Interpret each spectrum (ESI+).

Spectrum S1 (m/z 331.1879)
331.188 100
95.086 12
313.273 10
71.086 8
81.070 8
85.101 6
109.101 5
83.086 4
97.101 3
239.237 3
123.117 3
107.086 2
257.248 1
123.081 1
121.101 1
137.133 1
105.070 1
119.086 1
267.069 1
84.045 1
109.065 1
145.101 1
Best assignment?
The ion is C18H28NaO4+. Another ion of the same compound would help confirm this. (p = 0.92). Eluted at 11.7 min.
Assigned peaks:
  331.188 C18H28NaO4+ precursor
  145.101 C11H13+
  137.133 C10H17+
  123.117 C9H15+
  123.081 C8H11O+
  121.101 C9H13+
  119.086 C9H11+
  109.101 C8H13+
  109.065 C7H9O+
  107.086 C8H11+
  105.070 C8H9+
  97.101 C7H13+
  95.086 C7H11+
  85.101 C6H13+
  83.086 C6H11+
  81.070 C6H9+
  71.086 C5H11+

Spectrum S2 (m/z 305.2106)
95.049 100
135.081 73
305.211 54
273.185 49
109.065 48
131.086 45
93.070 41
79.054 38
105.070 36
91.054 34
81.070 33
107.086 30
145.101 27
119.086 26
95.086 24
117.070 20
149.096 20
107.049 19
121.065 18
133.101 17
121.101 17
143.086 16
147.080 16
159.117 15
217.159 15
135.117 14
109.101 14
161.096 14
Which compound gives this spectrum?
The ion is C19H29O3+. (p = 0.99). Eluted at 11.7 min.
Assigned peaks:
  305.211 C19H29O3+ precursor
  273.185 C18H25O2+ (CH4O lost)
  217.159 C15H21O+ (C4H8O2 lost)
  161.096 C11H13O+
  159.117 C12H15+
  149.096 C10H13O+
  147.080 C10H11O+
  145.101 C11H13+
  143.086 C11H11+
  135.117 C10H15+
  135.081 C9H11O+
  133.101 C10H13+
  131.086 C10H11+
  121.101 C9H13+
  121.065 C8H9O+
  119.086 C9H11+
  117.070 C9H9+
  109.101 C8H13+
  109.065 C7H9O+
  107.086 C8H11+
  107.049 C7H7O+
  105.070 C8H9+
  95.086 C7H11+
  95.049 C6H7O+
  93.070 C7H9+
  91.054 C7H7+
  81.070 C6H9+
  79.054 C6H7+

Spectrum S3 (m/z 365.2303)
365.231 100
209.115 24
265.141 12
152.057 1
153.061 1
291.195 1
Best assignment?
The ion is C19H34NaO5+. (p = 0.90). Eluted at 11.8 min.
Assigned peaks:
  365.231 C19H34NaO5+ precursor
  265.141 C13H22NaO4+
  209.115 C10H18NaO3+

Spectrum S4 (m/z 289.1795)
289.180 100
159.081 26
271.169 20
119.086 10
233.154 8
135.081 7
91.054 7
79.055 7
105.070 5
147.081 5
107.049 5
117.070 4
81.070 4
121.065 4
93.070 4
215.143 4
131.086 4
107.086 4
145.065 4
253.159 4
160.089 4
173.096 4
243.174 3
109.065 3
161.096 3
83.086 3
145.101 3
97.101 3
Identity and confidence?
Level 3: related to the [M+H]+ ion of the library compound, CCCCC=CC=CC1=C(C=CCCCCC(=O)O)CCC1=O, with -C2H4 (-28.0313 Da). So [M+H]+ of C18H24O3. The formula is firmer than the structure. Eluted at 11.8 min.
Assigned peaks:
  289.180 C18H25O3+ precursor
  271.169 C18H23O2+ (H2O lost)
  253.159 C18H21O+ (2 H2O lost)
  243.174 C17H23O+ (CH2O2 lost)
  215.143 C15H19O+ (C3H6O2 lost)
  173.096 C12H13O+
  161.096 C11H13O+
  159.081 C11H11O+
  147.081 C10H11O+
  145.101 C11H13+
  145.065 C10H9O+
  135.081 C9H11O+
  131.086 C10H11+
  121.065 C8H9O+
  119.086 C9H11+
  117.070 C9H9+
  107.049 C7H7O+
  105.070 C8H9+
  93.070 C7H9+
  91.054 C7H7+
  81.070 C6H9+
  79.055 C6H7+

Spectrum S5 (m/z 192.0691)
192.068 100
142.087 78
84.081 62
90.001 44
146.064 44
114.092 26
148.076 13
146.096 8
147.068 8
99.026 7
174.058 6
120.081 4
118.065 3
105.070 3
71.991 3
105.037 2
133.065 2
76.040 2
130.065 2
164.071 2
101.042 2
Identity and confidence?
C7H14NO3S+; most likely C7H13NO3S as [M+H]+. No structure assigned. (p = 0.77). Eluted at 11.8 min.
Assigned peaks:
  192.068 C7H14NO3S+ precursor
  174.058 C7H12NO2S+ (H2O lost)
  146.064 C6H12NOS+ (CH2O2 lost)
  142.087 C7H12NO2+ (H2OS lost)
  114.092 C6H12NO+ (CH2O2S lost)
  99.026 C5H7S+ (C2H7NO3 lost)
  90.001 C2H4NOS+
  84.081 C5H10N+

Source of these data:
Sample origin: Solanum lycopersicum
MS platform: Q Exactive
Preparation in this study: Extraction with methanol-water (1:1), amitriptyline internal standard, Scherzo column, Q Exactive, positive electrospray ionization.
Sample metadata: material: Seed; extract: methanol-water (1:1); method: Scherzo column, positive ESI, Q Exactive
Study: Tomato Endophyte Positive Mode
Accession: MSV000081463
